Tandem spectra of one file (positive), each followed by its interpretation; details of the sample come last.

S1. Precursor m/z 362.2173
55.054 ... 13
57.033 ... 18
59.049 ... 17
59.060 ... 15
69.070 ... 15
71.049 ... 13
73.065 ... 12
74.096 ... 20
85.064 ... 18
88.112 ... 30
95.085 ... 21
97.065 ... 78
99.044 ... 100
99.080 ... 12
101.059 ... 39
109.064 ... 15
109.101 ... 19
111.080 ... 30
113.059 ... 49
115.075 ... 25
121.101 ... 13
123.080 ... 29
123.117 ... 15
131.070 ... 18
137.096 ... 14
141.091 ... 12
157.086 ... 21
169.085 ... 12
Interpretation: Composition C17H32NO7+; not identified further. Eluted at 3.9 min. Collision energy 30.
Peak formulas, by exact mass: 55.054 C4H7+; 57.033 C3H5O+; 59.049 C3H7O+; 69.070 C5H9+; 71.049 C4H7O+; 73.065 C4H9O+; 85.064 C5H9O+; 95.085 C7H11+; 97.065 C6H9O+; 99.044 C5H7O2+; 99.080 C6H11O+; 101.059 C5H9O2+; 109.064 C7H9O+; 109.101 C8H13+; 111.080 C7H11O+; 113.059 C6H9O2+; 115.075 C6H11O2+; 121.101 C9H13+; 123.080 C8H11O+; 123.117 C9H15+; 131.070 C6H11O3+; 137.096 C9H13O+; 141.091 C8H13O2+; 157.086 C8H13O3+; 169.085 C9H13O3+

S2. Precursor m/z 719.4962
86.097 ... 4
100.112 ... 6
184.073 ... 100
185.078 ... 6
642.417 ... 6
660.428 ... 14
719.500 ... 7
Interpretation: Unassigned. Eluted at 3.9 min. Collision energy 30.

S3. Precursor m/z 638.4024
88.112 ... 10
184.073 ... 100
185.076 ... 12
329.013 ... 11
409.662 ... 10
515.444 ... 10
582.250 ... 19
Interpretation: Composition C31H61NO10P+; not identified further. Another ion of the same compound would help confirm this. Eluted at 3.9 min. Collision energy 30.
Peak formulas, by exact mass: 88.112 C5H14N+; 184.073 C5H15NO4P+

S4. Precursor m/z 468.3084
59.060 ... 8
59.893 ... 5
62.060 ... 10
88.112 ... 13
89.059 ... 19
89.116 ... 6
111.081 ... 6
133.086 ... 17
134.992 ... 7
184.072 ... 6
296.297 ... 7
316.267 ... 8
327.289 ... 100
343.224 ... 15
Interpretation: Composition C22H47NO7P+; not identified further. Class: Glycerophospholipids. Eluted at 3.8 min. Collision energy 30.
Peak formulas, by exact mass: 62.060 C2H8NO+; 88.112 C5H14N+; 89.059 C4H9O2+; 111.081 C7H11O+; 133.086 C6H13O3+; 327.289 C20H39O3+; 343.224 C15H36O6P+

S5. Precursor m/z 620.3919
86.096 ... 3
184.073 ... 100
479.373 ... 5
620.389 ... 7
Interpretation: Composition C31H59NO9P+; not identified further. Eluted at 3.8 min. Collision energy 30.
Peak formulas, by exact mass: 184.073 C5H15NO4P+; 479.373 C29H51O5+; 620.389 C31H59NO9P+ (precursor)

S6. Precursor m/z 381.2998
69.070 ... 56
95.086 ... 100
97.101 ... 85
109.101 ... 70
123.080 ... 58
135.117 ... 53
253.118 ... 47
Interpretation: Best ion formula, uncertain: C23H41O4+. Eluted at 3.8 min. Collision energy 30.
Peak formulas, by exact mass: 69.070 C5H9+; 95.086 C7H11+; 97.101 C7H13+; 109.101 C8H13+; 123.080 C8H11O+; 135.117 C10H15+

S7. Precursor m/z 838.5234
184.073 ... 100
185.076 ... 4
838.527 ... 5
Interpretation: No annotation. Eluted at 3.9 min. Collision energy 30.

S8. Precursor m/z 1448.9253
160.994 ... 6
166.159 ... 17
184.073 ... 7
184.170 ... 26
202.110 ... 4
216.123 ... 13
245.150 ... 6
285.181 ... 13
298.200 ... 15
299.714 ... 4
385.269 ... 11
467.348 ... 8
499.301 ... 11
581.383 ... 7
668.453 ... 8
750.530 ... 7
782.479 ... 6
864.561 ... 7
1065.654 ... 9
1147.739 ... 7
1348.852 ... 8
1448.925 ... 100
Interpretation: Unassigned. Eluted at 3.8 min. Collision energy 30.

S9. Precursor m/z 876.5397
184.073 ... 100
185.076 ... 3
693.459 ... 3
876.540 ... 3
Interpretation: No confident match or formula. Eluted at 3.9 min. Collision energy 30.

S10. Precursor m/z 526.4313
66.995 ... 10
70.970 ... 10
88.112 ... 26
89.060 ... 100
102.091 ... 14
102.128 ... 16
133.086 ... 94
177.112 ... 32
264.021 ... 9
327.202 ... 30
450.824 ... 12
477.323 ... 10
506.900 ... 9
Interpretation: Composition C27H60NO8+; not identified further. Eluted at 3.8 min. Collision energy 30.
Peak formulas, by exact mass: 327.202 C14H31O8+

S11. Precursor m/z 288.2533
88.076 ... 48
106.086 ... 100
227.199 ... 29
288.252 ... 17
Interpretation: Lauryl diethanolamide, CCCCCCCCCCCC(=O)N(CCO)CCO or a close isomer (C16H33NO3, [M+H]+). Eluted at 3.8 min. Collision energy 30.
Peak formulas, by exact mass: 88.076 C4H10NO+; 106.086 C4H12NO2+; 227.199 C14H27O2+ (C2H7NO lost); 288.252 C16H34NO3+ (precursor)
Candidates for C16H33NO3 [M+H]+, with the chance of each: 16% Lauryl diethanolamide, CCCCCCCCCCCC(=O)N(CCO)CCO; 84% none of these

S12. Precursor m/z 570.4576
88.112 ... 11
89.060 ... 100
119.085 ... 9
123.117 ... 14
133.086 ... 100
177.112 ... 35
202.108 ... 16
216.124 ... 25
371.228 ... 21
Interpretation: Composition C29H64NO9+; not identified further. Eluted at 3.8 min. Collision energy 30.
Peak formulas, by exact mass: 89.060 C4H9O2+; 119.085 C9H11+; 123.117 C9H15+; 133.086 C6H13O3+; 177.112 C8H17O4+; 202.108 C9H16NO4+; 216.124 C10H18NO4+

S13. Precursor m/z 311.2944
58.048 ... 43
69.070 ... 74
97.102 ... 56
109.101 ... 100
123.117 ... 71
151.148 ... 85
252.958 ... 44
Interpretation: Composition C20H39O2+; not identified further. Eluted at 3.8 min. Collision energy 30.
Peak formulas, by exact mass: 69.070 C5H9+; 97.102 C7H13+; 109.101 C8H13+; 123.117 C9H15+; 151.148 C11H19+

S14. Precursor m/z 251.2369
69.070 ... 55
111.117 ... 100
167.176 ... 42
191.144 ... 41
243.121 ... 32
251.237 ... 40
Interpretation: Composition C17H31O+; not identified further. Eluted at 3.8 min. Collision energy 30.
Peak formulas, by exact mass: 69.070 C5H9+; 111.117 C8H15+; 251.237 C17H31O+ (precursor)

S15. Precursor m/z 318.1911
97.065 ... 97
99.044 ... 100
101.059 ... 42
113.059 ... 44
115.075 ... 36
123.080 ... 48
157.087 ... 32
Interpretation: Best ion formula, uncertain: C15H28NO6+. Eluted at 3.8 min. Collision energy 30.
Peak formulas, by exact mass: 97.065 C6H9O+; 99.044 C5H7O2+; 101.059 C5H9O2+; 113.059 C6H9O2+; 115.075 C6H11O2+; 123.080 C8H11O+

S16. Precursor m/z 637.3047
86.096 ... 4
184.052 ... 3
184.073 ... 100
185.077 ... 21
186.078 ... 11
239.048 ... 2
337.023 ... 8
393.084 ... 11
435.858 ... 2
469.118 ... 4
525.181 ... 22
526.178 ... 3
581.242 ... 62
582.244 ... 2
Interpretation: The ion is best explained as C32H39F2N8O4+. Eluted at 3.8 min. Collision energy 30.
Peak formulas, by exact mass: 86.096 C5H12N+; 393.084 C17H10FN8O3+; 469.118 C20H15F2N8O4+; 525.181 C24H23F2N8O4+; 581.242 C28H31F2N8O4+ (C4H8 lost)

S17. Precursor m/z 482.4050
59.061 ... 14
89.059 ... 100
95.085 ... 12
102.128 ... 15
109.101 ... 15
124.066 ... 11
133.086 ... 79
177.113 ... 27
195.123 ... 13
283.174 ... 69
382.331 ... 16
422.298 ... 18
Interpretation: C25H56NO7+; most likely C25H52O7 as [M+NH4]+. No structure assigned. Eluted at 3.8 min. Collision energy 30.
Peak formulas, by exact mass: 95.085 C7H11+; 109.101 C8H13+; 195.123 C8H19O5+; 283.174 C12H27O7+; 382.331 C23H44NO3+
Candidates for C25H52O7 [M+NH4]+, with the chance of each: 28% CCCCCCCCCCCCCOCCOCCOCCOCCOCCOCCO; 6% CCCCCCCCCCCC(C)OCCOCCOCCOCCOCCOCCO (in silico); 66% none of these

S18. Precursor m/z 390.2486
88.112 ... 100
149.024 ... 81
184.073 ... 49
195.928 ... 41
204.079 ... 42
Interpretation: Unassigned. Eluted at 3.8 min. Collision energy 30.

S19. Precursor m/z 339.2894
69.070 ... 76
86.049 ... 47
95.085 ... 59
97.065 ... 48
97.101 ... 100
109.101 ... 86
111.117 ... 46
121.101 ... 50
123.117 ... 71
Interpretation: Composition C21H39O3+; not identified further. Possibly formed in the source. Eluted at 3.8 min. Collision energy 30.
Peak formulas, by exact mass: 69.070 C5H9+; 95.085 C7H11+; 97.065 C6H9O+; 97.101 C7H13+; 109.101 C8H13+; 111.117 C8H15+; 121.101 C9H13+; 123.117 C9H15+

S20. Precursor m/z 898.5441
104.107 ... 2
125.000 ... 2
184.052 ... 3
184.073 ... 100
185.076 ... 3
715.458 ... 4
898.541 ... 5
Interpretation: Unassigned. Eluted at 3.8 min. Collision energy 30.

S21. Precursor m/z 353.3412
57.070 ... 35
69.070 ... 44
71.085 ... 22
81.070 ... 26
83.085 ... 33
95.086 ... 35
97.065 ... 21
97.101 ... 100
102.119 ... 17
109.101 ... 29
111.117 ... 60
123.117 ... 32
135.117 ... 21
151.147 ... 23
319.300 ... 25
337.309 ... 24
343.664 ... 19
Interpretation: Composition C23H45O2+; not identified further. Eluted at 3.9 min. Collision energy 30.
Peak formulas, by exact mass: 57.070 C4H9+; 69.070 C5H9+; 71.085 C5H11+; 81.070 C6H9+; 83.085 C6H11+; 95.086 C7H11+; 97.065 C6H9O+; 97.101 C7H13+; 109.101 C8H13+; 111.117 C8H15+; 123.117 C9H15+; 135.117 C10H15+; 151.147 C11H19+; 337.309 C22H41O2+ (CH4 lost)

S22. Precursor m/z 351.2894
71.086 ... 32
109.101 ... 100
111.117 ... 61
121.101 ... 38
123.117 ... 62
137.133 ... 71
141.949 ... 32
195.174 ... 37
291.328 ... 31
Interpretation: Composition C22H39O3+; not identified further. Eluted at 3.8 min. Collision energy 30.
Peak formulas, by exact mass: 71.086 C5H11+; 109.101 C8H13+; 111.117 C8H15+; 121.101 C9H13+; 123.117 C9H15+; 137.133 C10H17+; 195.174 C13H23O+

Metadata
Source: Caenorhabditis elegans
Mass spectrometer: Thermo Orbitrap ID-X Tribrid
Sample metadata: time: day 1 adult; method: positive mode lipidomics, C18; medium: NGM plates with OP50, 51 mM NaCl; genotype: osm-8(dr170) mutant; material: whole worms (day 1 adults); sample source: C.Elegans tissue
Study: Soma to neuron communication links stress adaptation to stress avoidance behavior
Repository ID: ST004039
